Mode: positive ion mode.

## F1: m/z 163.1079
strong (>30%): 82.0655 [C5H8N+ (loss of CH7NO3)] 100.0760 [C5H10NO+ (loss of CH5NO2)] 128.0708 [C6H10NO2+ (loss of H2O + NH3)]
medium (5-30%): 84.0816 [C5H10N+ (loss of CH5NO3)] 99.0926 [C5H11N2+ (loss of CH2O2 + H2O)]
weak (<5%): 80.0502 83.0499 [C5H7O+ (loss of CH8N2O2)] 84.9605 101.0600 [C5H9O2+ (loss of CH6N2O)] 102.9712
ID: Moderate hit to 5-hydroxylysine, NCC(O)CCC(N)C(=O)O; C6H14N2O3 as [M+H]+. The formula is firmer than the structure. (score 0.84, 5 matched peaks). Eluted at 33 s.

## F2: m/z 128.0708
strong (>30%): 82.0659 [C5H8N+ (loss of CH2O2)]
medium (5-30%): 80.0502 [C5H6N+ (loss of CH4O2)] 100.0764 [C5H10NO+ (loss of CO)] 105.0041 128.0718 [C6H10NO2+ precursor]
weak (<5%): 51.9290 90.9485 92.0466 100.0254 102.9514 112.1127
ID: Ion formula C6H10NO2+; adduct and structure open. Class: Carboxylic acids and derivatives. Eluted at 34 s.
Candidates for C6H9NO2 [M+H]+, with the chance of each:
  2,3,4,5-tetrahydropyridine-2-carboxylic acid, O=C(O)C1CCCC=N1, p=0.05
  4-Methylene-proline, C=C1CNC(C(=O)O)C1, p=0.05
  [(2R)-5-methylidenepyrrolidin-2-yl] formate, C=C1CCC(OC=O)N1, p=0.05
  1-azabicyclo[2.1.1]hexane-2-carboxylic acid, O=C(O)C1CC2CN1C2, p=0.03
  other, p=0.82

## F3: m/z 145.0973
strong (>30%): 82.0659 [C5H8N+ (loss of CH5NO2)] 128.0708 [C6H10NO2+ (loss of NH3)]
medium (5-30%): 84.0815 [C5H10N+ (loss of CH3NO2)] 84.9605 100.0765 [C5H10NO+ (loss of CH3NO)] 102.9710 112.1131
weak (<5%): 65.0741 80.0500 99.0924 116.9670 117.0404 120.9816 130.9825
ID: Ion formula C6H13N2O2+; adduct and structure open. Class: Carboxylic acids and derivatives. Eluted at 35 s.
Candidates, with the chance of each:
  6-aminopiperidine-2-carboxylic acid, NC1CCCC(C(=O)O)N1 as [M+H]+, p=0.36
  5-hydroxylysine, NCC(O)CCC(N)C(=O)O as [M+H-H2O]+, p=0.18
  5-(aminomethyl)pyrrolidine-2-carboxylic acid, NCC1CCC(C(=O)O)N1 as [M+H]+, p=0.05
  other, p=0.41

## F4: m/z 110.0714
strong (>30%): 83.0607 [C4H7N2+ (loss of HCN)] 93.0450 [C5H5N2+ (loss of NH3)]
medium (5-30%): 81.0450 [C4H5N2+ (loss of CH3N)] 82.0529 110.0715 [C5H8N3+ precursor]
ID: Ion C5H8N3+, likely [M+H]+ of C5H7N3; structure open. Eluted at 37 s.
Candidates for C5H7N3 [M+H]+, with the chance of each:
  2-(1H-imidazol-5-yl)ethenamine, NC=Cc1cnc[nH]1, p=0.07
  3,4-diaminopyridine, N=c1cc[nH]cc1N, p=0.04
  other, p=0.89

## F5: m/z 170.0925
strong (>30%): 95.0613 [C5H7N2+ (loss of C2H5NO2)] 96.0686 109.0764 [C6H9N2+ (loss of CH3NO2)]
medium (5-30%): 83.0612 [C4H7N2+ (loss of C3H5NO2)] 97.0763 [C5H9N2+ (loss of C2H3NO2)] 125.0712 [C6H9N2O+ (loss of CH3NO)] 126.1028 [C6H12N3+ (loss of CO2)]
weak (<5%): 81.0455 82.0655 110.0796 135.0556 153.0661 [C7H9N2O2+ (loss of NH3)] 170.0940 [C7H12N3O2+ precursor]
ID: C7H11N3O2, seen as [M+H]+. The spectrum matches 3-methylhistidine, Cn1cncc1CC(N)C(=O)O (MSI level 2). Alternative with the same formula: 1-Methyl-L-histidine (Cn1cnc(CC(N)C(=O)O)c1). Compound class: Organic acids and derivatives > Carboxylic acids and derivatives. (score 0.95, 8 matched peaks). Eluted at 37 s.

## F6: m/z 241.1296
strong (>30%): 109.0764 [C6H9N2+] 126.1028 [C6H12N3+]
medium (5-30%): 96.0685 97.0763 [C5H9N2+ from *Cc1cncn1C] 124.0872 [C6H10N3+] 150.1028 [C8H12N3+ (loss of C2H5NO3)] 153.0661 [C7H9N2O2+ from *C(Cc1cncn1C)C(=O)O] 170.0926 [C7H12N3O2+ from *NC(Cc1cncn1C)C(=O)O]
weak (<5%): 95.0606 [C5H7N2+ from *Cc1cncn1C] 110.0796 111.0555 [C5H7N2O+] 125.0712 [C6H9N2O+] 135.0555 [C7H7N2O+] 168.1134 [C8H14N3O+ (loss of C2H3NO2)] 180.1134 [C9H14N3O+ (loss of CH3NO2)] 197.1402 [C9H17N4O+ (loss of CO2)] 224.1031 [C10H14N3O3+ (loss of NH3)] 241.1297 [C10H17N4O3+ precursor]
ID: C10H16N4O3, seen as [M+H]+. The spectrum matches Anserine, Cn1cncc1CC(NC(=O)CCN)C(=O)O (MSI level 2). A positional isomer or stereoisomer could give the same spectrum. Compound class: Organic acids and derivatives > Peptidomimetics. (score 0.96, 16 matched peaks). Eluted at 39 s.

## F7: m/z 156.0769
strong (>30%): 110.0715 [C5H8N3+ histidine immonium]
medium (5-30%): 82.0528 83.0606 [C4H7N2+ from *Cc1cnc[nH]1] 93.0450 [C5H5N2+ (loss of CH5NO2)] 95.0606 [C5H7N2+ (loss of CH3NO2)]
weak (<5%): 81.0455 85.0767 111.0561
ID: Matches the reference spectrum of histidine. Formula C6H9N3O2, ion [M+H]+, structure NC(Cc1cnc[nH]1)C(=O)O. No standard was run, so an isomer is possible. Class: Organic acids and derivatives / Carboxylic acids and derivatives. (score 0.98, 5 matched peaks). Eluted at 41 s.

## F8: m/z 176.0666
strong (>30%): 98.0352 [C3H4N3O+ (loss of C2H6O3)] 112.0508 [C4H6N3O+ (loss of CH2O2 + H2O)] 116.0345 [C4H6NO3+ (loss of CH4N2O)] 116.0457 [C3H6N3O2+ (loss of C2H4O2)]
medium (5-30%): 88.0396 [C3H6NO2+ (loss of C2H4N2O2)] 99.0086 [C4H3O3+ (loss of CH7N3O)] 99.0198 [C3H3N2O2+ (loss of C2H7NO2)] 130.0613 [C4H8N3O2+ (loss of CH2O2)] 131.0454 [C4H7N2O3+ (loss of CH3NO)] 134.0450 [C4H8NO4+ (loss of CH2N2)] 140.0457 [C5H6N3O2+ (loss of 2 H2O)] 158.0563 [C5H8N3O3+ (loss of H2O)] 176.0668 [C5H10N3O4+ precursor]
weak (<5%): 86.0357 95.0248 113.0356 117.0184 123.0192
ID: Ion formula C5H10N3O4+; adduct and structure open. Class: Carboxylic acids and derivatives. Eluted at 44 s.

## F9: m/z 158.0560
strong (>30%): 112.0508 [C4H6N3O+ (loss of CH2O2)]
medium (5-30%): 88.0401 [C3H6NO2+ (loss of C2H2N2O)] 95.0249 [C4H3N2O+ (loss of CH5NO2)] 98.0352 [C3H4N3O+ (loss of C2H4O2)] 99.0086 [C4H3O3+ (loss of CH5N3)]
weak (<5%): 116.0465 142.9939 158.0573 [C5H8N3O3+ precursor]
ID: Ion formula C5H8N3O3+; adduct and structure open. Eluted at 44 s.

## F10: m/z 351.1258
strong (>30%): 176.0668 [C5H10N3O4+]
medium (5-30%): 88.0401 [C3H6NO2+] 131.0453 [C4H7N2O3+] 134.0450 [C4H8NO4+ from *NC(CC(=O)O)C(=O)O] 158.0561 [C5H8N3O3+]
weak (<5%): 112.0508 [C4H6N3O+] 116.0345 [C4H6NO3+] 130.0613 [C4H8N3O2+] 177.0715
ID: C5H9N3O4, seen as [2M+H]+. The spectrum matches Guanidinosuccinate, N=C(N)NC(CC(=O)O)C(=O)O (MSI level 2). Compound class: Organic acids and derivatives > Carboxylic acids and derivatives. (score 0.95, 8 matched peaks). Eluted at 45 s.

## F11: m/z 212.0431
strong (>30%): 90.0553 [C3H8NO2+] 114.0665 [C4H8N3O+ (loss of H3PO4)] 122.9957 123.9797 [CH3NO4P+ (loss of C3H8N2O)]
medium (5-30%): 87.0557 [C3H7N2O+] 115.0513 [C4H7N2O2+ from *C(=N)N(C)CC(=O)O]
weak (<5%): 98.0010 109.0767 132.0777
ID: Neutral formula C4H10N3O5P ([M+H]+); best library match Phosphocreatine, SMILES CN(CC(=O)O)C(=N)NP(=O)(O)O. Belongs to Organic acids and derivatives / Carboxylic acids and derivatives. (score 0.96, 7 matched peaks). Eluted at 51 s.

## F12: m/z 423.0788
strong (>30%): 90.0553 [C3H8NO2+] 114.0665 [C4H8N3O+] 212.0433 [C4H11N3O5P+]
medium (5-30%): 194.0345 [C2H14NO5P2+] 195.0180
weak (<5%): 54.0166 69.9641 74.0034 107.0537 116.9036 122.9964 132.0778 [C4H10N3O2+] 151.9501 189.8960 215.9572 223.9730 344.2164
ID: Ion formula C8H21N6O10P2+; adduct and structure open. Class: Carboxylic acids and derivatives. Eluted at 51 s.

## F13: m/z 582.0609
strong (>30%): 158.0441 [C5H5N5Na+] 200.9327 216.9875 [C5H7NaO6P+] 234.9984 250.0938 296.9539 [C5H8NaO9P2+] 370.0531
medium (5-30%): 97.0289 [C5H5O2+] 119.0108 [C5H4NaO2+] 120.9672 136.0620 [C5H6N5+] 314.9648 332.9750 388.0545
weak (<5%): 198.9782 251.0991 331.0226 349.0318
ID: [M+Na]+ of C15H23N5O14P2: Adenosine 5'-diphosphoribose, Nc1ncnc2c1ncn2C1OC(COP(=O)(O)OP(=O)(O)OCC2OC(O)C(O)C2O)C(O)C1O, or an isomer much like it. Class: Purine nucleotides. Eluted at 60 s.
Candidates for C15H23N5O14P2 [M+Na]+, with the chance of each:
  Adenosine 5'-diphosphoribose, Nc1ncnc2c1ncn2C1OC(COP(=O)(O)OP(=O)(O)OCC2OC(O)C(O)C2O)C(O)C1O, p=0.42
  other, p=0.58

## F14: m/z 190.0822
strong (>30%): 88.0402 [C3H6NO2+] 102.0559 [C4H8NO2+ (loss of C2H4N2O2)]
medium (5-30%): 51.9823 90.9484 91.9562 108.8467 131.9878
ID: Ion C6H12N3O4+, likely [M+H]+ of C6H11N3O4; structure open. Eluted at 80 s.
Candidates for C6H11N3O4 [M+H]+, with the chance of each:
  2-Guanidinopentanedioic acid, NC(N)=NC(CCC(=O)O)C(=O)O, p=0.11
  NN=CCN(CC(=O)O)CC(=O)O, p=0.03
  other, p=0.86

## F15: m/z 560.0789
strong (>30%): 136.0620 [C5H6N5+]
medium (5-30%): 348.0731 [C8H20N3O8P2+]
weak (<5%): 69.9001 97.0292 [C5H5O2+] 127.9789 263.9711 265.0234 275.1820 326.1112 340.6976 428.0394
ID: [M+H]+ of C15H23N5O14P2: Adenosine 5'-diphosphoribose, Nc1ncnc2c1ncn2C1OC(COP(=O)(O)OP(=O)(O)OCC(O)C(O)C(O)C=O)C(O)C1O, or an isomer much like it. Eluted at 99 s.
Candidates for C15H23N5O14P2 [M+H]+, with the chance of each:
  Adenosine 5'-diphosphoribose, Nc1ncnc2c1ncn2C1OC(COP(=O)(O)OP(=O)(O)OCC2OC(O)C(O)C2O)C(O)C1O, p=0.13
  other, p=0.87

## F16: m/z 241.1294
strong (>30%): 109.0763 [C6H9N2+] 126.1029 [C6H12N3+]
medium (5-30%): 96.0690 97.0767 [C5H9N2+ from *Cc1cncn1C] 153.0673 169.9338 170.0938 [C7H12N3O2+ from *NC(Cc1cncn1C)C(=O)O] 180.1141 [C9H14N3O+ (loss of CH3NO2)]
weak (<5%): 71.0030 71.0965 120.8752
ID: [M+H]+, C10H16N4O3, C(Cc1cncn1C)(NC(=O)CCN)C(=O)O, Anserine [level 2]. Class: Peptidomimetics. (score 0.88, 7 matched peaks). Eluted at 231 s.

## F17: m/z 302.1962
strong (>30%): 102.0923 [C5H12NO+]
medium (5-30%): 119.9922 [C2H2NO5+] 123.1177 [C9H15+] 143.8707 217.1312 268.2798
ID: Ion formula C15H28NO5+; adduct and structure open. Eluted at 294 s.

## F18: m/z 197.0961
strong (>30%): 90.9485 91.9563 104.9643 105.0337 [C7H5O+ (loss of C7H8)] 119.0493 [C8H7O+ (loss of C6H6)]
medium (5-30%): 52.0744 64.9112 87.1059 91.0549 [C7H7+] 95.0500 [C6H7O+] 104.9086 118.9435 119.9515 122.9747 132.9035
ID: Ion C14H13O+, likely [M+H]+ of C14H12O; structure open. Class: Benzene and substituted derivatives. Eluted at 590 s.
Candidates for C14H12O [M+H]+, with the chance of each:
  4-Methylbenzophenone, Cc1ccc(C(=O)c2ccccc2)cc1, p=0.07
  (3-methylphenyl)-phenylmethanone, Cc1cccc(C(=O)c2ccccc2)c1, p=0.03
  other, p=0.90

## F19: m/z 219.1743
strong (>30%): 84.9600 203.1432 [C14H19O+ (loss of CH4)] 219.1745 [C15H23O+ precursor]
medium (5-30%): 81.0707 [C6H9+] 82.9454 92.0501 119.0864 [C9H11+] 121.1022 [C9H13+ (loss of C6H10O)] 130.9801 131.0194 133.1020 [C10H13+ (loss of C5H10O)] 143.0741 161.0974 [C11H13O+ (loss of C4H10)] 161.1335 [C12H17+ (loss of C3H6O)] 187.1133 188.1207
ID: Ion formula C15H23O+; adduct and structure open. Eluted at 608 s.

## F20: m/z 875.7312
strong (>30%): 449.3606 [C26H50NaO4+]
medium (5-30%): 309.2041 [C16H30NaO4+] 450.3640
weak (<5%): 449.3106 449.3271
ID: Ion formula C52H100NaO8+; adduct and structure open. Eluted at 643 s.

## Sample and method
Instrument: Thermo Fusion
This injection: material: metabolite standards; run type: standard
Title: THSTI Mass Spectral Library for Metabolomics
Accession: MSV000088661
